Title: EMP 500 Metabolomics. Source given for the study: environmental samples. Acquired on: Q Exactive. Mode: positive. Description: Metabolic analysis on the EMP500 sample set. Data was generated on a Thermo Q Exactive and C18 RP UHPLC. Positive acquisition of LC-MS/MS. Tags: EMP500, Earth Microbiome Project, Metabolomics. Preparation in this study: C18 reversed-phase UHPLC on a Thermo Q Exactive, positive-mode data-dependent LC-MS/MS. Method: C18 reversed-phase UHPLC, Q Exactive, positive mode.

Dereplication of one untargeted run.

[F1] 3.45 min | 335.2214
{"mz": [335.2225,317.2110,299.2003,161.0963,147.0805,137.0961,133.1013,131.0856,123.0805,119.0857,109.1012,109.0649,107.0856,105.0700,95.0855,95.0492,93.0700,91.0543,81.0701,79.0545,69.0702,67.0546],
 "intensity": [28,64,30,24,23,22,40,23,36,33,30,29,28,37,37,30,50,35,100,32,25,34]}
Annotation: Composition C20H31O4+; not identified further. Estimated probability 1.00.
Peaks: m/z 335.2225 C20H31O4+ precursor; m/z 317.2110 C20H29O3+ (loss of H2O); m/z 299.2003 C20H27O2+ (loss of 2 H2O); m/z 161.0963 C11H13O+; m/z 147.0805 C10H11O+; m/z 137.0961 C9H13O+; m/z 133.1013 C10H13+; m/z 131.0856 C10H11+; m/z 123.0805 C8H11O+; m/z 119.0857 C9H11+; m/z 109.1012 C8H13+; m/z 109.0649 C7H9O+; m/z 107.0856 C8H11+; m/z 105.0700 C8H9+; m/z 95.0855 C7H11+; m/z 95.0492 C6H7O+; m/z 93.0700 C7H9+; m/z 91.0543 C7H7+; m/z 81.0701 C6H9+; m/z 79.0545 C6H7+; m/z 69.0702 C5H9+; m/z 67.0546 C5H7+

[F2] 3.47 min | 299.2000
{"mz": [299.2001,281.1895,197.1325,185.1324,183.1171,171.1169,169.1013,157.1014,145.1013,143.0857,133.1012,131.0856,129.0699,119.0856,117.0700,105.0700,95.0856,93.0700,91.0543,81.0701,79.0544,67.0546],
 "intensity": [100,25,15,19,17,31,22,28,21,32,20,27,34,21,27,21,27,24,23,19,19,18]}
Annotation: Composition C20H27O2+; not identified further. Estimated probability 1.00.
Peaks: m/z 299.2001 C20H27O2+ precursor; m/z 281.1895 C20H25O+ (loss of H2O); m/z 197.1325 C15H17+; m/z 185.1324 C14H17+; m/z 183.1171 C14H15+; m/z 171.1169 C13H15+; m/z 169.1013 C13H13+; m/z 157.1014 C12H13+; m/z 145.1013 C11H13+; m/z 143.0857 C11H11+; m/z 133.1012 C10H13+; m/z 131.0856 C10H11+; m/z 129.0699 C10H9+; m/z 119.0856 C9H11+; m/z 117.0700 C9H9+; m/z 105.0700 C8H9+; m/z 95.0856 C7H11+; m/z 93.0700 C7H9+; m/z 91.0543 C7H7+; m/z 81.0701 C6H9+; m/z 79.0544 C6H7+; m/z 67.0546 C5H7+

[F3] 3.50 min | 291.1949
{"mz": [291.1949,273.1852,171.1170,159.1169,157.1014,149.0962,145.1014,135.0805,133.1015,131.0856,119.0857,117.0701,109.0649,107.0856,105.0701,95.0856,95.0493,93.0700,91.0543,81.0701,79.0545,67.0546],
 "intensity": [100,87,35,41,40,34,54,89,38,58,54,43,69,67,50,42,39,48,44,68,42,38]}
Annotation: Level 3: related to the [M+H]+ ion of 8-[3-oxo-2-[(E)-pent-2-enyl]cyclopenten-1-yl]octanoic acid, CCC=CCC1=C(CCCCCCCC(=O)O)CCC1=O, with -H2 (-2.0157 Da). 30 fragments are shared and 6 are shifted. That gives C18H26O3 ([M+H]+). Probably two fewer hydrogens (one more ring or double bond); the site is not known. The scaffold is a hypothesis.
Peaks: m/z 291.1949 C18H27O3+ precursor; m/z 273.1852 C18H25O2+ (loss of H2O); m/z 171.1170 C13H15+; m/z 159.1169 C12H15+; m/z 157.1014 C12H13+; m/z 149.0962 C10H13O+; m/z 145.1014 C11H13+; m/z 135.0805 C9H11O+; m/z 133.1015 C10H13+; m/z 131.0856 C10H11+; m/z 119.0857 C9H11+; m/z 117.0701 C9H9+; m/z 109.0649 C7H9O+; m/z 107.0856 C8H11+; m/z 105.0701 C8H9+; m/z 95.0856 C7H11+; m/z 95.0493 C6H7O+; m/z 93.0700 C7H9+; m/z 91.0543 C7H7+; m/z 81.0701 C6H9+; m/z 79.0545 C6H7+

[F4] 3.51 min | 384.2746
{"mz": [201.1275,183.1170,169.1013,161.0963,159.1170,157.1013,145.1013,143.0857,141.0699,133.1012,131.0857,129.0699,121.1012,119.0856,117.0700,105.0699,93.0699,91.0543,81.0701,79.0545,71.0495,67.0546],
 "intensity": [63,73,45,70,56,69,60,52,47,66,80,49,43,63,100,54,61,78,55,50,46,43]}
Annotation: C21H38NO5+; most likely C21H34O5 as [M+NH4]+. No structure assigned. Estimated probability 0.97.
Peaks: m/z 201.1275 C14H17O+; m/z 183.1170 C14H15+; m/z 169.1013 C13H13+; m/z 161.0963 C11H13O+; m/z 159.1170 C12H15+; m/z 157.1013 C12H13+; m/z 145.1013 C11H13+; m/z 143.0857 C11H11+; m/z 141.0699 C11H9+; m/z 133.1012 C10H13+; m/z 131.0857 C10H11+; m/z 129.0699 C10H9+; m/z 121.1012 C9H13+; m/z 119.0856 C9H11+; m/z 117.0700 C9H9+; m/z 105.0699 C8H9+; m/z 93.0699 C7H9+; m/z 91.0543 C7H7+; m/z 81.0701 C6H9+; m/z 79.0545 C6H7+; m/z 71.0495 C4H7O+; m/z 67.0546 C5H7+

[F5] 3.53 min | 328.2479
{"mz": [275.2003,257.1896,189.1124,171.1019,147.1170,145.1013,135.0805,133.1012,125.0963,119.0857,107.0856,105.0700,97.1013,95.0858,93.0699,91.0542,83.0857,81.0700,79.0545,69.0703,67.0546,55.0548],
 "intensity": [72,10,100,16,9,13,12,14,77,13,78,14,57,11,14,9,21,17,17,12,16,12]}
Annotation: C18H34NO4+; most likely C18H30O4 as [M+NH4]+. No structure assigned. Estimated probability 0.96.
Peaks: m/z 275.2003 C18H27O2+ (loss of 2 H2O + NH3); m/z 257.1896 C18H25O+ (loss of H9NO3); m/z 189.1124 C9H17O4+; m/z 171.1019 C9H15O3+; m/z 147.1170 C11H15+; m/z 145.1013 C11H13+; m/z 135.0805 C9H11O+; m/z 133.1012 C10H13+; m/z 125.0963 C8H13O+; m/z 119.0857 C9H11+; m/z 107.0856 C8H11+; m/z 105.0700 C8H9+; m/z 97.1013 C7H13+; m/z 95.0858 C7H11+; m/z 93.0699 C7H9+; m/z 91.0542 C7H7+; m/z 83.0857 C6H11+; m/z 81.0700 C6H9+; m/z 79.0545 C6H7+; m/z 69.0703 C5H9+; m/z 67.0546 C5H7+; m/z 55.0548 C4H7+

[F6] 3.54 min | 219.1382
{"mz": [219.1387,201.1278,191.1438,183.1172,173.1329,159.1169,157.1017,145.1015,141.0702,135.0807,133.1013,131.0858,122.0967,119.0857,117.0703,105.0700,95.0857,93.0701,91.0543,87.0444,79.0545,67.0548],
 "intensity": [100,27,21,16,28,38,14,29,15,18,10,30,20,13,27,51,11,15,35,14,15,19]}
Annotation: Composition C14H19O2+; not identified further. Estimated probability 1.00.
Peaks: m/z 219.1387 C14H19O2+ precursor; m/z 201.1278 C14H17O+ (loss of H2O); m/z 191.1438 C13H19O+ (loss of CO); m/z 183.1172 C14H15+ (loss of 2 H2O); m/z 173.1329 C13H17+ (loss of CH2O2); m/z 159.1169 C12H15+ (loss of C2H4O2); m/z 157.1017 C12H13+ (loss of C2H6O2); m/z 145.1015 C11H13+ (loss of C3H6O2); m/z 141.0702 C11H9+ (loss of C3H10O2); m/z 135.0807 C9H11O+ (loss of C5H8O); m/z 133.1013 C10H13+ (loss of C4H6O2); m/z 131.0858 C10H11+ (loss of C4H8O2); m/z 119.0857 C9H11+; m/z 117.0703 C9H9+; m/z 105.0700 C8H9+; m/z 95.0857 C7H11+; m/z 93.0701 C7H9+; m/z 91.0543 C7H7+; m/z 87.0444 C4H7O2+; m/z 79.0545 C6H7+; m/z 67.0548 C5H7+

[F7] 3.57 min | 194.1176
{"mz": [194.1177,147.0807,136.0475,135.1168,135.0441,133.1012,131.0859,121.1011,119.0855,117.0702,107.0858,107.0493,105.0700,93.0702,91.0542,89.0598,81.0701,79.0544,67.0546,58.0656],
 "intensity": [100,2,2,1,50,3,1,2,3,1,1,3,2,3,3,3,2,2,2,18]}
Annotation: Composition C11H16NO2+; not identified further. Estimated probability 1.00.
Peaks: m/z 194.1177 C11H16NO2+ precursor; m/z 135.0441 C8H7O2+ (loss of C3H9N); m/z 133.1012 C10H13+ (loss of CH3NO2); m/z 119.0855 C9H11+ (loss of C2H5NO2); m/z 107.0493 C7H7O+ (loss of C4H9NO); m/z 93.0702 C7H9+; m/z 91.0542 C7H7+; m/z 81.0701 C6H9+; m/z 79.0544 C6H7+; m/z 67.0546 C5H7+; m/z 58.0656 C3H8N+
Ranked candidates for C11H16NO2 [M]+: (4-carboxyphenyl)methyl-trimethylazanium, C[N+](C)(C)Cc1ccc(C(=O)O)cc1: 30%; none of these: 70%

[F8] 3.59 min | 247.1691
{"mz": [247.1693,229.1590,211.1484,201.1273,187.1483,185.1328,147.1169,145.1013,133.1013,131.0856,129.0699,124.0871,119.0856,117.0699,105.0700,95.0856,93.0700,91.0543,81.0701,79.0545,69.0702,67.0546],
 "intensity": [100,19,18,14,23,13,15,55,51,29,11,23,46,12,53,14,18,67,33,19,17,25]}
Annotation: Composition C16H23O2+; not identified further. Estimated probability 1.00.
Peaks: m/z 247.1693 C16H23O2+ precursor; m/z 229.1590 C16H21O+ (loss of H2O); m/z 211.1484 C16H19+ (loss of 2 H2O); m/z 201.1273 C14H17O+ (loss of C2H6O); m/z 187.1483 C14H19+ (loss of C2H4O2); m/z 185.1328 C14H17+ (loss of C2H6O2); m/z 147.1169 C11H15+; m/z 145.1013 C11H13+; m/z 133.1013 C10H13+; m/z 131.0856 C10H11+; m/z 129.0699 C10H9+; m/z 119.0856 C9H11+; m/z 117.0699 C9H9+; m/z 105.0700 C8H9+; m/z 95.0856 C7H11+; m/z 93.0700 C7H9+; m/z 91.0543 C7H7+; m/z 81.0701 C6H9+; m/z 79.0545 C6H7+; m/z 69.0702 C5H9+; m/z 67.0546 C5H7+

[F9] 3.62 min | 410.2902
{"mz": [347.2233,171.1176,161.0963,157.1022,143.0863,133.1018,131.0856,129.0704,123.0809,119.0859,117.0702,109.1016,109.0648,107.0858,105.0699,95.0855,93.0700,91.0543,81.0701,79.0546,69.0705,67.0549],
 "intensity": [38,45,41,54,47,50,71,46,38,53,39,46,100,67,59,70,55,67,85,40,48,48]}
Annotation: C23H40NO5+; most likely C23H36O5 as [M+NH4]+. No structure assigned. Estimated probability 0.91.
Peaks: m/z 347.2233 C21H31O4+ (loss of C2H9NO); m/z 171.1176 C13H15+; m/z 161.0963 C11H13O+; m/z 157.1022 C12H13+; m/z 143.0863 C11H11+; m/z 133.1018 C10H13+; m/z 131.0856 C10H11+; m/z 129.0704 C10H9+; m/z 123.0809 C8H11O+; m/z 119.0859 C9H11+; m/z 117.0702 C9H9+; m/z 109.1016 C8H13+; m/z 109.0648 C7H9O+; m/z 107.0858 C8H11+; m/z 105.0699 C8H9+; m/z 95.0855 C7H11+; m/z 93.0700 C7H9+; m/z 91.0543 C7H7+; m/z 81.0701 C6H9+; m/z 79.0546 C6H7+; m/z 69.0705 C5H9+; m/z 67.0549 C5H7+

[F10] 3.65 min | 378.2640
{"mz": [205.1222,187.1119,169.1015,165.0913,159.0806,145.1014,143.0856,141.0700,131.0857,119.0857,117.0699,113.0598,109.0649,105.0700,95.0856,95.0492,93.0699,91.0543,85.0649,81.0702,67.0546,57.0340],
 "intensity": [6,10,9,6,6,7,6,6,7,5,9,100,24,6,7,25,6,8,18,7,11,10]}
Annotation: C22H36NO4+; most likely C22H32O4 as [M+NH4]+. No structure assigned. Estimated probability 0.81.
Peaks: m/z 205.1222 C13H17O2+; m/z 187.1119 C13H15O+; m/z 169.1015 C13H13+; m/z 165.0913 C10H13O2+; m/z 159.0806 C11H11O+; m/z 145.1014 C11H13+; m/z 143.0856 C11H11+; m/z 141.0700 C11H9+; m/z 131.0857 C10H11+; m/z 119.0857 C9H11+; m/z 117.0699 C9H9+; m/z 113.0598 C6H9O2+; m/z 109.0649 C7H9O+; m/z 105.0700 C8H9+; m/z 95.0856 C7H11+; m/z 95.0492 C6H7O+; m/z 93.0699 C7H9+; m/z 91.0543 C7H7+; m/z 85.0649 C5H9O+; m/z 81.0702 C6H9+; m/z 67.0546 C5H7+; m/z 57.0340 C3H5O+

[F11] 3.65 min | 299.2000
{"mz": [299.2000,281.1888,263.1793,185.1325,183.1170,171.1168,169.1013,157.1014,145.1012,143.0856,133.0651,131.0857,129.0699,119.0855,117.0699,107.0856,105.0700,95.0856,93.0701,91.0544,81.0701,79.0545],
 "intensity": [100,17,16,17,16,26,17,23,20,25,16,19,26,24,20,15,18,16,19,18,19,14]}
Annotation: Composition C20H27O2+; not identified further. Estimated probability 1.00.
Peaks: m/z 299.2000 C20H27O2+ precursor; m/z 281.1888 C20H25O+ (loss of H2O); m/z 263.1793 C20H23+ (loss of 2 H2O); m/z 185.1325 C14H17+; m/z 183.1170 C14H15+; m/z 171.1168 C13H15+; m/z 169.1013 C13H13+; m/z 157.1014 C12H13+; m/z 145.1012 C11H13+; m/z 143.0856 C11H11+; m/z 133.0651 C9H9O+; m/z 131.0857 C10H11+; m/z 129.0699 C10H9+; m/z 119.0855 C9H11+; m/z 117.0699 C9H9+; m/z 107.0856 C8H11+; m/z 105.0700 C8H9+; m/z 95.0856 C7H11+; m/z 93.0701 C7H9+; m/z 91.0544 C7H7+; m/z 81.0701 C6H9+; m/z 79.0545 C6H7+

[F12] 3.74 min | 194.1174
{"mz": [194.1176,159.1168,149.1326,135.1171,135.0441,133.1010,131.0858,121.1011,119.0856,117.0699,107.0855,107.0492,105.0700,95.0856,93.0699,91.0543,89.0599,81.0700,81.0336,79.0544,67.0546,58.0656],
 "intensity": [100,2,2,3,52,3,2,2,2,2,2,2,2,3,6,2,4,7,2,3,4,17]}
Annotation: Composition C11H16NO2+; not identified further. Estimated probability 1.00.
Peaks: m/z 194.1176 C11H16NO2+ precursor; m/z 135.1171 C10H15+ (loss of CHNO2); m/z 135.0441 C8H7O2+ (loss of C3H9N); m/z 133.1010 C10H13+ (loss of CH3NO2); m/z 131.0858 C10H11+ (loss of CH5NO2); m/z 121.1011 C9H13+ (loss of C2H3NO2); m/z 107.0855 C8H11+ (loss of C3H5NO2); m/z 107.0492 C7H7O+ (loss of C4H9NO); m/z 105.0700 C8H9+ (loss of C3H7NO2); m/z 95.0856 C7H11+ (loss of C4H5NO2); m/z 93.0699 C7H9+; m/z 91.0543 C7H7+; m/z 81.0700 C6H9+; m/z 79.0544 C6H7+; m/z 67.0546 C5H7+; m/z 58.0656 C3H8N+
Ranked candidates for C11H16NO2 [M]+: (4-carboxyphenyl)methyl-trimethylazanium, C[N+](C)(C)Cc1ccc(C(=O)O)cc1: 30%; none of these: 70%

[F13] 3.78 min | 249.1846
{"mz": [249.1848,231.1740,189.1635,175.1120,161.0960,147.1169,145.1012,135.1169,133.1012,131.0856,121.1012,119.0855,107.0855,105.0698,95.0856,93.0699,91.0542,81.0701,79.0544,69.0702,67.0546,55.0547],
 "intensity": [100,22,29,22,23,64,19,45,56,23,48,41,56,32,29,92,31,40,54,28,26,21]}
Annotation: Composition C16H25O2+; not identified further. Estimated probability 1.00.
Peaks: m/z 249.1848 C16H25O2+ precursor; m/z 231.1740 C16H23O+ (loss of H2O); m/z 189.1635 C14H21+ (loss of C2H4O2); m/z 175.1120 C12H15O+ (loss of C4H10O); m/z 161.0960 C11H13O+ (loss of C5H12O); m/z 147.1169 C11H15+; m/z 145.1012 C11H13+; m/z 135.1169 C10H15+; m/z 133.1012 C10H13+; m/z 131.0856 C10H11+; m/z 121.1012 C9H13+; m/z 119.0855 C9H11+; m/z 107.0855 C8H11+; m/z 105.0698 C8H9+; m/z 95.0856 C7H11+; m/z 93.0699 C7H9+; m/z 91.0542 C7H7+; m/z 81.0701 C6H9+; m/z 79.0544 C6H7+; m/z 69.0702 C5H9+; m/z 67.0546 C5H7+; m/z 55.0547 C4H7+

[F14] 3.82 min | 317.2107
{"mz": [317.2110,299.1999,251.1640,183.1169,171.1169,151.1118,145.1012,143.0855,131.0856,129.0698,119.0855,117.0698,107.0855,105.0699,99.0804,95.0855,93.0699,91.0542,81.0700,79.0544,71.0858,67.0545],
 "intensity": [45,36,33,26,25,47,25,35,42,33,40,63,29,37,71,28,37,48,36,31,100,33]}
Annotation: Composition C20H29O3+; not identified further. Estimated probability 1.00.
Peaks: m/z 317.2110 C20H29O3+ precursor; m/z 299.1999 C20H27O2+ (loss of H2O); m/z 251.1640 C15H23O3+ (loss of C5H6); m/z 183.1169 C14H15+; m/z 171.1169 C13H15+; m/z 151.1118 C10H15O+; m/z 145.1012 C11H13+; m/z 143.0855 C11H11+; m/z 131.0856 C10H11+; m/z 129.0698 C10H9+; m/z 119.0855 C9H11+; m/z 117.0698 C9H9+; m/z 107.0855 C8H11+; m/z 105.0699 C8H9+; m/z 99.0804 C6H11O+; m/z 95.0855 C7H11+; m/z 93.0699 C7H9+; m/z 91.0542 C7H7+; m/z 81.0700 C6H9+; m/z 79.0544 C6H7+; m/z 71.0858 C5H11+; m/z 67.0545 C5H7+

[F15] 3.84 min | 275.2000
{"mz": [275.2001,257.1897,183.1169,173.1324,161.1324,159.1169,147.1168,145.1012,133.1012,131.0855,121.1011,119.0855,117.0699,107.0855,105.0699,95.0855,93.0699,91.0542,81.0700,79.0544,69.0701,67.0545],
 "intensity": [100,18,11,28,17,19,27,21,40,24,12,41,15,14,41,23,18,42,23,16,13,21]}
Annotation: Composition C18H27O2+; not identified further. Class: Fatty Acyls. Estimated probability 1.00.
Peaks: m/z 275.2001 C18H27O2+ precursor; m/z 257.1897 C18H25O+ (loss of H2O); m/z 173.1324 C13H17+; m/z 161.1324 C12H17+; m/z 159.1169 C12H15+; m/z 147.1168 C11H15+; m/z 145.1012 C11H13+; m/z 133.1012 C10H13+; m/z 131.0855 C10H11+; m/z 121.1011 C9H13+; m/z 119.0855 C9H11+; m/z 117.0699 C9H9+; m/z 107.0855 C8H11+; m/z 105.0699 C8H9+; m/z 95.0855 C7H11+; m/z 93.0699 C7H9+; m/z 91.0542 C7H7+; m/z 81.0700 C6H9+; m/z 79.0544 C6H7+; m/z 69.0701 C5H9+; m/z 67.0545 C5H7+

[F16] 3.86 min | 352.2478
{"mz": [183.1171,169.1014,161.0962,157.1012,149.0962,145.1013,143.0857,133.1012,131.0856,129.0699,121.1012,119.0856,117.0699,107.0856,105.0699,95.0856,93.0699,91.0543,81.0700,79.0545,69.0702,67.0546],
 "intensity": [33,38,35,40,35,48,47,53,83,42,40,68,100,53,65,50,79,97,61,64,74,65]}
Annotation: C20H34NO4+; most likely C20H30O4 as [M+NH4]+. No structure assigned. Estimated probability 0.96.
Peaks: m/z 183.1171 C14H15+; m/z 169.1014 C13H13+; m/z 161.0962 C11H13O+; m/z 157.1012 C12H13+; m/z 149.0962 C10H13O+; m/z 145.1013 C11H13+; m/z 143.0857 C11H11+; m/z 133.1012 C10H13+; m/z 131.0856 C10H11+; m/z 129.0699 C10H9+; m/z 121.1012 C9H13+; m/z 119.0856 C9H11+; m/z 117.0699 C9H9+; m/z 107.0856 C8H11+; m/z 105.0699 C8H9+; m/z 95.0856 C7H11+; m/z 93.0699 C7H9+; m/z 91.0543 C7H7+; m/z 81.0700 C6H9+; m/z 79.0545 C6H7+; m/z 69.0702 C5H9+; m/z 67.0546 C5H7+

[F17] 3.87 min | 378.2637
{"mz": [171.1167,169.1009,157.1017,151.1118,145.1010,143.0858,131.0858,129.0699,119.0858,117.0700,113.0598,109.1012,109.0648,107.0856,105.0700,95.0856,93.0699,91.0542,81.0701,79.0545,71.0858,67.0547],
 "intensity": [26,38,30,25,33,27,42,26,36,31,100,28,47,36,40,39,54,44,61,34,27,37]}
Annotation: Composition C22H36NO4+; not identified further. Estimated probability 1.00.
Peaks: m/z 171.1167 C13H15+; m/z 169.1009 C13H13+; m/z 157.1017 C12H13+; m/z 151.1118 C10H15O+; m/z 145.1010 C11H13+; m/z 143.0858 C11H11+; m/z 131.0858 C10H11+; m/z 129.0699 C10H9+; m/z 119.0858 C9H11+; m/z 117.0700 C9H9+; m/z 113.0598 C6H9O2+; m/z 109.1012 C8H13+; m/z 109.0648 C7H9O+; m/z 107.0856 C8H11+; m/z 105.0700 C8H9+; m/z 95.0856 C7H11+; m/z 93.0699 C7H9+; m/z 91.0542 C7H7+; m/z 81.0701 C6H9+; m/z 79.0545 C6H7+; m/z 71.0858 C5H11+; m/z 67.0547 C5H7+

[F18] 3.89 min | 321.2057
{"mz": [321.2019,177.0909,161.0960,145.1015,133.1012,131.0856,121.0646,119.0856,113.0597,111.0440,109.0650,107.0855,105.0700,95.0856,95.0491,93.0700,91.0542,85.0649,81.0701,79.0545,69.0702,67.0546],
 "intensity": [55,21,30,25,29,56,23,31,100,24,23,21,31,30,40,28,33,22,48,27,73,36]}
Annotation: Level 4: C19H28O4 | [M+H]+.
Peaks: m/z 177.0909 C11H13O2+; m/z 161.0960 C11H13O+; m/z 145.1015 C11H13+; m/z 133.1012 C10H13+; m/z 131.0856 C10H11+; m/z 121.0646 C8H9O+; m/z 119.0856 C9H11+; m/z 113.0597 C6H9O2+; m/z 111.0440 C6H7O2+; m/z 109.0650 C7H9O+; m/z 107.0855 C8H11+; m/z 105.0700 C8H9+; m/z 95.0856 C7H11+; m/z 95.0491 C6H7O+; m/z 93.0700 C7H9+; m/z 91.0542 C7H7+; m/z 85.0649 C5H9O+; m/z 81.0701 C6H9+; m/z 79.0545 C6H7+; m/z 69.0702 C5H9+; m/z 67.0546 C5H7+

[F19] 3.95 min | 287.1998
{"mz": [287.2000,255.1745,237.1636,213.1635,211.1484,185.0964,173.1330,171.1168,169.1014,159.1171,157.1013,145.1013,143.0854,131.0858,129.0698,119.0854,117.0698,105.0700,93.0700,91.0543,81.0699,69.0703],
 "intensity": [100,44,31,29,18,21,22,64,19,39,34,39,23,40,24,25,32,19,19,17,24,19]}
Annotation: Composition C19H27O2+; not identified further. Estimated probability 1.00.
Peaks: m/z 287.2000 C19H27O2+ precursor; m/z 255.1745 C18H23O+ (loss of CH4O); m/z 237.1636 C18H21+ (loss of CH6O2); m/z 213.1635 C16H21+ (loss of C3H6O2); m/z 211.1484 C16H19+ (loss of C3H8O2); m/z 185.0964 C13H13O+; m/z 173.1330 C13H17+; m/z 171.1168 C13H15+; m/z 169.1014 C13H13+; m/z 159.1171 C12H15+; m/z 157.1013 C12H13+; m/z 145.1013 C11H13+; m/z 143.0854 C11H11+; m/z 131.0858 C10H11+; m/z 129.0698 C10H9+; m/z 119.0854 C9H11+; m/z 117.0698 C9H9+; m/z 105.0700 C8H9+; m/z 93.0700 C7H9+; m/z 91.0543 C7H7+; m/z 81.0699 C6H9+; m/z 69.0703 C5H9+

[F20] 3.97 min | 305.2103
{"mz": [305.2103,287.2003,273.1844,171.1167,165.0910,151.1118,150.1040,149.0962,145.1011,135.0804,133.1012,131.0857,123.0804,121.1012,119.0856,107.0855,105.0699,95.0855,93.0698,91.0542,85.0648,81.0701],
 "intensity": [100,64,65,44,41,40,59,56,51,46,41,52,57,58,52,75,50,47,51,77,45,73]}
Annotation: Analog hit: FA 20:4;O | [M+H-H2O]+ | delta +1.9793 | +O -CH2. (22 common, 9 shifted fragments) That gives C19H29O3+. Treat the relationship as a lead only.
Peaks: m/z 305.2103 C19H29O3+ precursor; m/z 287.2003 C19H27O2+ (loss of H2O); m/z 171.1167 C13H15+; m/z 151.1118 C10H15O+; m/z 149.0962 C10H13O+; m/z 145.1011 C11H13+; m/z 135.0804 C9H11O+; m/z 133.1012 C10H13+; m/z 131.0857 C10H11+; m/z 123.0804 C8H11O+; m/z 121.1012 C9H13+; m/z 119.0856 C9H11+; m/z 107.0855 C8H11+; m/z 105.0699 C8H9+; m/z 95.0855 C7H11+; m/z 93.0698 C7H9+; m/z 91.0542 C7H7+; m/z 85.0648 C5H9O+; m/z 81.0701 C6H9+

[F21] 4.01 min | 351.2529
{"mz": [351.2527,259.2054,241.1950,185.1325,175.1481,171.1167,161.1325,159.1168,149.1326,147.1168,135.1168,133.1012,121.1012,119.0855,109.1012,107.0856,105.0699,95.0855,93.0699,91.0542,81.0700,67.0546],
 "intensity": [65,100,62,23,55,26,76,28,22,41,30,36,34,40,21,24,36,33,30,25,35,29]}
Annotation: Composition C21H35O4+; not identified further. Estimated probability 1.00.
Peaks: m/z 351.2527 C21H35O4+ precursor; m/z 259.2054 C18H27O+ (loss of C3H8O3); m/z 241.1950 C18H25+; m/z 185.1325 C14H17+; m/z 175.1481 C13H19+; m/z 171.1167 C13H15+; m/z 161.1325 C12H17+; m/z 159.1168 C12H15+; m/z 149.1326 C11H17+; m/z 147.1168 C11H15+; m/z 135.1168 C10H15+; m/z 133.1012 C10H13+; m/z 121.1012 C9H13+; m/z 119.0855 C9H11+; m/z 109.1012 C8H13+; m/z 107.0856 C8H11+; m/z 105.0699 C8H9+; m/z 95.0855 C7H11+; m/z 93.0699 C7H9+; m/z 91.0542 C7H7+; m/z 81.0700 C6H9+; m/z 67.0546 C5H7+

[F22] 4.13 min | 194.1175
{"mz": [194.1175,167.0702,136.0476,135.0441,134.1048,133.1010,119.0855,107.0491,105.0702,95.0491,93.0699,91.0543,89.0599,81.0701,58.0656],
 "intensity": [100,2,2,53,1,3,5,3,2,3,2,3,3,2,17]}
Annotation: Composition C11H16NO2+; not identified further. Estimated probability 1.00.
Peaks: m/z 194.1175 C11H16NO2+ precursor; m/z 135.0441 C8H7O2+ (loss of C3H9N); m/z 133.1010 C10H13+ (loss of CH3NO2); m/z 119.0855 C9H11+ (loss of C2H5NO2); m/z 107.0491 C7H7O+ (loss of C4H9NO); m/z 95.0491 C6H7O+ (loss of C5H9NO); m/z 91.0543 C7H7+; m/z 58.0656 C3H8N+
Ranked candidates for C11H16NO2 [M]+: (4-carboxyphenyl)methyl-trimethylazanium, C[N+](C)(C)Cc1ccc(C(=O)O)cc1: 30%; none of these: 70%

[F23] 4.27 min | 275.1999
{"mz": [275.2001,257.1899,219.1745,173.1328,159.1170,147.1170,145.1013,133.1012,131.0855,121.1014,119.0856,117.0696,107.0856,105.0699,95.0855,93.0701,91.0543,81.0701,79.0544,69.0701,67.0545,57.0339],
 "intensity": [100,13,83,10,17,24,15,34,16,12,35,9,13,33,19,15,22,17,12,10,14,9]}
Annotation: Composition C18H27O2+; not identified further. Class: Fatty Acyls. Estimated probability 1.00.
Peaks: m/z 275.2001 C18H27O2+ precursor; m/z 257.1899 C18H25O+ (loss of H2O); m/z 219.1745 C15H23O+ (loss of C3H4O); m/z 173.1328 C13H17+; m/z 159.1170 C12H15+; m/z 147.1170 C11H15+; m/z 145.1013 C11H13+; m/z 133.1012 C10H13+; m/z 131.0855 C10H11+; m/z 121.1014 C9H13+; m/z 119.0856 C9H11+; m/z 117.0696 C9H9+; m/z 107.0856 C8H11+; m/z 105.0699 C8H9+; m/z 95.0855 C7H11+; m/z 93.0701 C7H9+; m/z 91.0543 C7H7+; m/z 81.0701 C6H9+; m/z 79.0544 C6H7+; m/z 69.0701 C5H9+; m/z 67.0545 C5H7+; m/z 57.0339 C3H5O+

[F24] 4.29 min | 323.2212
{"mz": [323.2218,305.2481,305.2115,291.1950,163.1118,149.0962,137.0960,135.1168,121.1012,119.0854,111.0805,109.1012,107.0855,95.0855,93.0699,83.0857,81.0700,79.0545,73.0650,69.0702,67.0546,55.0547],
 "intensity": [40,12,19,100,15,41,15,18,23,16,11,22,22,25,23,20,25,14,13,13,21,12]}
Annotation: Composition C19H31O4+; not identified further. Estimated probability 1.00.
Peaks: m/z 323.2218 C19H31O4+ precursor; m/z 305.2115 C19H29O3+ (loss of H2O); m/z 291.1950 C18H27O3+ (loss of CH4O); m/z 163.1118 C11H15O+; m/z 149.0962 C10H13O+; m/z 137.0960 C9H13O+; m/z 135.1168 C10H15+; m/z 121.1012 C9H13+; m/z 119.0854 C9H11+; m/z 111.0805 C7H11O+; m/z 109.1012 C8H13+; m/z 107.0855 C8H11+; m/z 95.0855 C7H11+; m/z 93.0699 C7H9+; m/z 83.0857 C6H11+; m/z 81.0700 C6H9+; m/z 79.0545 C6H7+; m/z 73.0650 C4H9O+; m/z 69.0702 C5H9+; m/z 67.0546 C5H7+; m/z 55.0547 C4H7+

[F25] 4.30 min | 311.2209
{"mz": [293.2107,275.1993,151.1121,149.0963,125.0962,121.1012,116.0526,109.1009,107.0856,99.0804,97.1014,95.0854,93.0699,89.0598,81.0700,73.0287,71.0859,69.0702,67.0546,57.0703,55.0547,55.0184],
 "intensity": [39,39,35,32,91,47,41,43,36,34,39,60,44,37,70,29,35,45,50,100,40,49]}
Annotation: Composition C18H31O4+; not identified further. Estimated probability 1.00.
Peaks: m/z 293.2107 C18H29O3+ (loss of H2O); m/z 275.1993 C18H27O2+ (loss of 2 H2O); m/z 151.1121 C10H15O+; m/z 149.0963 C10H13O+; m/z 125.0962 C8H13O+; m/z 121.1012 C9H13+; m/z 109.1009 C8H13+; m/z 107.0856 C8H11+; m/z 99.0804 C6H11O+; m/z 97.1014 C7H13+; m/z 95.0854 C7H11+; m/z 93.0699 C7H9+; m/z 81.0700 C6H9+; m/z 73.0287 C3H5O2+; m/z 71.0859 C5H11+; m/z 69.0702 C5H9+; m/z 67.0546 C5H7+; m/z 57.0703 C4H9+; m/z 55.0547 C4H7+; m/z 55.0184 C3H3O+
